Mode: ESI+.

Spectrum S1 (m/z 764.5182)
	91.054;4 <C7H7+>
	93.070;5 <C7H9+>
	95.085;10 <C7H11+>
	97.101;4 <C7H13+>
	105.069;4 <C8H9+>
	109.101;5 <C8H13+>
	117.070;4 <C9H9+>
	119.085;5 <C9H11+>
	121.101;7 <C9H13+>
	123.117;3
	131.085;6 <C10H11+>
	133.101;3
	135.117;6 <C10H15+>
	159.117;4
	184.073;100 <C5H15NO4P+>
	201.163;4 <C15H21+>
	265.252;6 <C18H33O+>
	328.262;4 <C22H34NO+>
	337.273;6 <C21H37O3+>
	339.289;52 <C21H39O3+>
	393.299;3
	623.502;37
What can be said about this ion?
Ion formula C43H75NO8P+; adduct and structure open. Class: Glycerophospholipids. (p = 0.98). It comes off at 2193 s.

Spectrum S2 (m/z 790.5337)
	91.054;14 <C7H7+>
	93.070;13 <C7H9+>
	95.086;21 <C7H11+>
	97.101;8 <C7H13+>
	105.070;11 <C8H9+>
	107.086;10 <C8H11+>
	109.101;15 <C8H13+>
	117.070;9 <C9H9+>
	119.085;12 <C9H11+>
	121.101;15 <C9H13+>
	129.070;6 <C10H9+>
	131.085;15 <C10H11+>
	133.101;9 <C10H13+>
	135.117;14 <C10H15+>
	145.101;10 <C11H13+>
	159.117;7 <C12H15+>
	184.073;86 <C5H15NO4P+>
	265.252;17 <C18H33O+>
	339.289;14 <C21H39O3+>
	354.278;7 <C24H36NO+>
	605.549;6 <C39H73O4+ loss of C6H4NO4P>
	649.519;100 <C43H69O4+ loss of C2H8NO4P>
Which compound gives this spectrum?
Ion formula C45H77NO8P+; adduct and structure open. (p = 1.00). It comes off at 2318 s.

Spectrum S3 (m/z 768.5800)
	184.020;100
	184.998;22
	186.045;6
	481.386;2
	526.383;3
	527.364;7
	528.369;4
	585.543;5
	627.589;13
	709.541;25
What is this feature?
No annotation. It comes off at 2450 s.

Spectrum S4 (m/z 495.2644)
	327.079;45 <C18H16O4P+ loss of C12H24>
	328.082;7
	383.141;100 <C22H24O4P+ loss of C8H16>
	384.145;21
	439.204;100 <C26H32O4P+ loss of C4H8>
	440.207;26
	495.266;38 <precursor>
Annotation?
Ion C30H40O4P+, likely [M+H]+ of C30H39O4P; structure open. Class: Organic phosphoric acids and derivatives. (p = 0.97). It comes off at 2833 s.
Chance of each structure for C30H39O4P [M+H]+: 0.50 tris(4-tert-butylphenyl) phosphate, CC(C)(C)c1ccc(OP(=O)(Oc2ccc(C(C)(C)C)cc2)Oc2ccc(C(C)(C)C)cc2)cc1; 0.09 Tris(tert-butylphenyl) phosphate, CC(C)(C)c1ccccc1OP(=O)(Oc1ccccc1C(C)(C)C)Oc1ccccc1C(C)(C)C; 0.06 tris[4-(2-methylpropyl)phenyl] phosphate, CC(C)Cc1ccc(OP(=O)(Oc2ccc(CC(C)C)cc2)Oc2ccc(CC(C)C)cc2)cc1; 0.35 other

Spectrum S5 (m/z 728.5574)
	339.293;22 <C24H37N+•>
	364.260;9 <C18H39NO4P+>
	365.319;4
	390.279;100 <C27H36NO+>
	390.910;4
	710.614;15
Best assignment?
Ion C41H79NO7P+, likely [M+H]+ of C41H78NO7P; structure open. Class: Glycerophospholipids. (p = 0.96). It comes off at 2940 s.

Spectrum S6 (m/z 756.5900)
	93.070;6 <C7H9+>
	95.085;19 <C7H11+>
	97.101;11 <C7H13+>
	107.085;6 <C8H11+>
	109.101;12 <C8H13+>
	111.117;5 <C8H15+>
	121.101;12 <C9H13+>
	123.117;7 <C9H15+>
	135.117;11 <C10H15+>
	146.982;7
	149.132;7 <C11H17+>
	184.073;100 <C5H15NO4P+>
	292.299;24 <C20H38N+>
	293.283;4 <C20H37O+>
	294.315;4 <C20H40N+>
	295.319;5
	320.331;7 <C22H42N+>
	339.289;27 <C21H39O3+>
	364.291;4
	367.320;80 <C23H43O3+>
	390.276;17 <C20H41NO4P+>
	418.307;4 <C22H45NO4P+>
Annotation?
Ion formula C43H83NO7P+; adduct and structure open. Class: Glycerophospholipids. (p = 0.99). It comes off at 3150 s.

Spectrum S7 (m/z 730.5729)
	339.311;25
	364.274;9
	367.345;3
	392.295;100 <C27H38NO+>
	392.938;5
	712.612;14
Best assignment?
Ion formula C41H81NO7P+; adduct and structure open. (p = 0.97). It comes off at 3222 s.

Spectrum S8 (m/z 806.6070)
	91.054;5 <C7H7+>
	93.070;7 <C7H9+>
	95.086;8 <C7H11+>
	107.085;5 <C8H11+>
	109.101;3
	117.070;3
	119.085;8 <C9H11+>
	121.101;7 <C9H13+>
	131.085;6 <C10H11+>
	133.101;6 <C10H13+>
	135.117;4 <C10H15+>
	145.101;3
	147.117;4
	159.117;4
	161.132;3
	184.073;71 <C5H15NO4P+>
	322.347;17 <C22H44N+>
	361.273;6 <C23H37O3+>
	387.289;100 <C25H39O3+>
	415.320;3
	420.323;27 <C22H47NO4P+>
	446.339;4 <C24H49NO4P+>
What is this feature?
Ion formula C47H85NO7P+; adduct and structure open. (p = 0.99). It comes off at 3225 s.

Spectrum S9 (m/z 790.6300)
	183.991;100 <C7H5O4P+•>
	184.962;12
	605.563;16
	649.533;5
	731.487;2
	771.699;2
	772.666;3
Annotation?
Ion formula C44H89NO8P+; adduct and structure open. Class: Glycerophospholipids. (p = 0.99). It comes off at 3336 s.

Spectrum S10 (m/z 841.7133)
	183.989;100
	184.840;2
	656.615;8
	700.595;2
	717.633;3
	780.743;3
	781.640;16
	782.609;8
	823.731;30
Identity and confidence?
Unknown. It comes off at 3477 s.

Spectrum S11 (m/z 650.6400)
	95.086;3
	97.101;4
	109.101;2
	111.117;2
	252.268;10 <C17H34N+>
	253.272;10
	254.275;2
	264.269;34 <C18H34N+>
	265.272;36
	266.285;100 <C18H36N+>
	268.299;3
	282.279;10 <C18H36NO+>
	283.283;8
	284.296;7 <C18H38NO+>
	366.373;3
	384.383;13 <C24H50NO2+>
	614.623;2
	631.620;2
	632.633;50 <C42H82NO2+ loss of H2O>
	650.644;15 <precursor>
What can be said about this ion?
Cer 18:1;O2/24:0, C42H83NO3, [M+H]+; ceramide by its class-specific fragments. It comes off at 3563 s.

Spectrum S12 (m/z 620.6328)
	95.086;2
	97.101;3
	109.101;2
	252.269;6 <C17H34N+>
	253.272;7
	264.269;11 <C18H34N+>
	265.272;12
	266.284;100 <C18H36N+>
	282.279;2
	283.283;3
	284.295;15 <C18H38NO+>
	354.373;34 <C23H48NO+>
	602.623;46 <C41H80NO+ loss of H2O>
	620.631;3 <precursor>
Best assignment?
Ion formula C41H82NO2+; adduct and structure open. (p = 1.00). It comes off at 3570 s.

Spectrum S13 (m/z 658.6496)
	264.268;12 <C18H34N+>
	280.300;9 <C19H38N+>
	292.300;100 <C20H38N+>
	310.310;14 <C20H40NO+>
	658.650;6 <precursor>
What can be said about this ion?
Ion formula C44H84NO2+; adduct and structure open. Class: Sphingolipids. (p = 1.00). It comes off at 3613 s.

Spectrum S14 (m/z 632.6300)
	252.268;13 <C17H34N+>
	264.268;100 <C18H34N+>
	282.279;20 <C18H36NO+>
	368.388;3
	614.623;2
	632.632;5 <precursor>
Best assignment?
Ion formula C42H82NO2+; adduct and structure open. Class: Sphingolipids. (p = 1.00). It comes off at 3631 s.

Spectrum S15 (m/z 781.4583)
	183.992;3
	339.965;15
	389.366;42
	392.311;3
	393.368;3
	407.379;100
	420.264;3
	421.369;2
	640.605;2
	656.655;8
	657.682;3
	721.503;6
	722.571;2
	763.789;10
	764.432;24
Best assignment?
Not annotated. It comes off at 3669 s.

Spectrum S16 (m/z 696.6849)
	95.086;3
	282.315;3
	294.315;27 <C20H40N+>
	311.294;2
	312.326;35 <C20H42NO+>
	366.375;2
	384.383;11 <C24H50NO2+>
	660.665;11 <C44H86NO2+ loss of 2 H2O>
	678.674;100 <C44H88NO3+ loss of H2O>
Annotation?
Ion C44H90NO4+, likely [M+H]+ of C44H89NO4; structure open. Class: Sphingolipids. (p = 0.99). It comes off at 3675 s.

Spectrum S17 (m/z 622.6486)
	110.140;6
	213.190;5
	268.300;100 <C18H38N+>
	286.311;13 <C18H40NO+>
	311.953;5
	354.372;33 <C23H48NO+>
	422.344;6
	425.732;6
	499.589;5
	544.974;6
	604.638;37 <C41H82NO+ loss of H2O>
What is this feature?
Ion C41H84NO2+, likely [M+H]+ of C41H83NO2; structure open. Class: Fatty Acyls. (p = 0.97). It comes off at 3702 s.
Chance of each structure for C41H83NO2 [M+H]+: 0.19 CCCCCCCCCCCCCCCCCCCCCCC(=O)NC(C)C(O)CCCCCCCCCCCCCCC (in silico); 0.81 other

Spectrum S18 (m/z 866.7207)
	91.054;10 <C7H7+>
	93.070;12 <C7H9+>
	95.085;33 <C7H11+>
	97.101;12 <C7H13+>
	107.085;9 <C8H11+>
	109.101;25 <C8H13+>
	117.070;11 <C9H9+>
	119.085;10 <C9H11+>
	121.101;21 <C9H13+>
	123.117;18 <C9H15+>
	131.085;13 <C10H11+>
	135.117;17 <C10H15+>
	149.132;8 <C11H17+>
	184.073;22
	211.205;9 <C14H27O+>
	237.221;10 <C16H29O+>
	293.226;8 <C22H29+>
	311.236;8 <C22H31O+>
	521.456;100 <C33H61O4+>
	595.470;14 <C39H63O4+>
	621.486;12 <C41H65O4+>
	683.652;11
Best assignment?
Level 3: TG 52:7 | C55H92O6 | [M+NH4]+. It comes off at 3817 s.

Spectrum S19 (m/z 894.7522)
	93.070;11 <C7H9+>
	95.085;30 <C7H11+>
	97.101;9 <C7H13+>
	107.085;11 <C8H11+>
	109.101;19 <C8H13+>
	117.070;10 <C9H9+>
	119.085;10 <C9H11+>
	121.101;20 <C9H13+>
	123.117;14 <C9H15+>
	131.085;15 <C10H11+>
	133.101;10 <C10H13+>
	135.116;16 <C10H15+>
	149.132;8 <C11H17+>
	159.116;8 <C12H15+>
	171.117;9 <C13H15+>
	219.209;9 <C16H27+>
	237.221;11 <C16H29O+>
	239.236;8 <C16H31O+>
	313.272;14 <C19H37O3+>
	549.486;100 <C35H65O4+>
	621.485;16 <C41H65O4+>
	623.501;20 <C41H67O4+>
What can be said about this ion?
Level 3: TG 54:7 | C57H96O6 | [M+NH4]+. It comes off at 3934 s.

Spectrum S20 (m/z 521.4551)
	93.070;6 <C7H9+>
	95.086;61 <C7H11+>
	97.101;26 <C7H13+>
	107.085;7 <C8H11+>
	109.101;42 <C8H13+>
	111.080;4 <C7H11O+>
	111.117;16 <C8H15+>
	121.101;31 <C9H13+>
	123.117;28 <C9H15+>
	135.117;31 <C10H15+>
	137.132;15 <C10H17+>
	139.111;5 <C9H15O+>
	149.132;14 <C11H17+>
	151.148;4 <C11H19+>
	163.148;5 <C12H19+>
	165.163;4 <C12H21+>
	183.174;9 <C12H23O+>
	211.205;14 <C14H27O+>
	219.210;10 <C16H27+>
	237.221;15 <C16H29O+>
	265.253;6 <C18H33O+>
	521.456;100 <precursor>
Which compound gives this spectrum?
Ion C33H61O4+, likely [M+H-H2O]+ of C33H62O5; structure open. Class: Glycerolipids. (p = 0.95). It comes off at 3966 s.

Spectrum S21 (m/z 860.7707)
	95.086;24 <C7H11+>
	97.101;14 <C7H13+>
	107.086;5 <C8H11+>
	109.101;17 <C8H13+>
	111.117;8 <C8H15+>
	121.101;24 <C9H13+>
	123.117;11 <C9H15+>
	135.117;27 <C10H15+>
	137.133;9 <C10H17+>
	149.132;13 <C11H17+>
	163.148;6 <C12H19+>
	184.073;100
	185.077;14
	219.211;6 <C16H27+>
	237.221;14 <C16H29O+>
	251.236;13 <C17H31O+>
	265.252;18 <C18H33O+>
	561.487;100 <C36H65O4+>
	563.504;8 <C36H67O4+>
	575.503;84 <C37H67O4+>
	589.518;80 <C38H69O4+>
	603.534;9 <C39H71O4+>
Best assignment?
Lipid: TG 51:3 (C54H98O6, [M+NH4]+). It comes off at 4000 s.

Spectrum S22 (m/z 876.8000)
	95.085;20 <C7H11+>
	97.101;11 <C7H13+>
	107.085;3
	109.101;15 <C8H13+>
	111.117;5 <C8H15+>
	121.101;12 <C9H13+>
	123.117;8 <C9H15+>
	135.117;12 <C10H15+>
	137.132;4 <C10H17+>
	149.132;6 <C11H17+>
	184.073;21
	237.221;5 <C16H29O+>
	247.241;5 <C18H31+>
	265.252;17 <C18H33O+>
	266.256;6
	339.289;4
	575.502;15 <C37H67O4+>
	576.506;36
	577.515;100
	603.534;35 <C39H71O4+>
	604.538;14
	605.541;19
Best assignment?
Lipid: TG 52:2 (C55H102O6, [M+NH4]+). Sum composition; the individual chains are not resolved. It comes off at 4028 s.

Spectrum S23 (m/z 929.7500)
	93.070;1 <C7H9+>
	95.085;4 <C7H11+>
	97.101;2 <C7H13+>
	109.101;3 <C8H13+>
	111.117;1 <C8H15+>
	119.085;1 <C9H11+>
	121.101;2 <C9H13+>
	123.117;1 <C9H15+>
	131.085;2 <C10H11+>
	135.117;2 <C10H15+>
	149.132;1 <C11H17+>
	265.252;3 <C18H33O+>
	339.289;3 <C21H39O3+>
	353.244;3 <C22H34NaO2+>
	577.518;12
	599.500;10
	603.533;4
	625.518;15
	647.500;28
	651.533;9
	673.515;19 <C43H70NaO4+>
	929.755;100 <precursor>
Identity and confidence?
Tentative composition C59H102NaO6+. It comes off at 4034 s.

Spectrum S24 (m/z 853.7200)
	95.085;3 <C7H11+>
	97.101;1 <C7H13+>
	109.101;2 <C8H13+>
	111.117;1 <C8H15+>
	121.101;1 <C9H13+>
	123.117;1 <C9H15+>
	135.117;2 <C10H15+>
	184.073;4 <C9H12O4+•>
	237.221;1 <C16H29O+>
	247.241;1
	265.252;3 <C18H33O+>
	549.487;20
	550.492;1
	552.499;1
	571.469;21
	575.502;7
	577.518;9
	597.485;9 <C37H66NaO4+>
	599.501;8
	603.534;6
	625.516;7 <C39H70NaO4+>
	853.725;100 <precursor>
Annotation?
Tentative composition C53H98NaO6+. It comes off at 4048 s.

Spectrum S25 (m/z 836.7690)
	95.085;28 <C7H11+>
	97.101;13 <C7H13+>
	109.101;22 <C8H13+>
	111.117;8 <C8H15+>
	121.101;7 <C9H13+>
	123.117;15 <C9H15+>
	135.117;7 <C10H15+>
	137.132;7 <C10H17+>
	151.148;4 <C11H19+>
	184.073;17
	225.222;5 <C15H29O+>
	239.237;12 <C16H31O+>
	265.252;11 <C18H33O+>
	523.471;15 <C33H63O4+>
	535.471;5 <C34H63O4+>
	537.487;70 <C34H65O4+>
	549.487;29 <C35H65O4+>
	551.503;14 <C35H67O4+>
	563.502;100 <C36H67O4+>
	565.518;17 <C36H69O4+>
	577.518;54 <C37H69O4+>
	591.533;27 <C38H71O4+>
What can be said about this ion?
triacylglycerol; TG 49:1; C52H98O6; [M+NH4]+. It comes off at 4090 s.

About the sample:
Sample origin: Homo sapiens
Instrument: LTQ Orbitrap Velos
Study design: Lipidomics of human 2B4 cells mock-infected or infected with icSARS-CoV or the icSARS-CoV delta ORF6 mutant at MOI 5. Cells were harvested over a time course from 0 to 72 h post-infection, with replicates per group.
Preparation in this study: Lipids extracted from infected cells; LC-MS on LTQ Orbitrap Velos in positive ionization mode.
Sample: time: 12 h post-infection; treatment: icSARS-CoV delta ORF6 mutant infection; material: cells; strain: 2B4; method: lipidomics, positive ionization, LTQ Orbitrap Velos; dose: MOI 5
Title: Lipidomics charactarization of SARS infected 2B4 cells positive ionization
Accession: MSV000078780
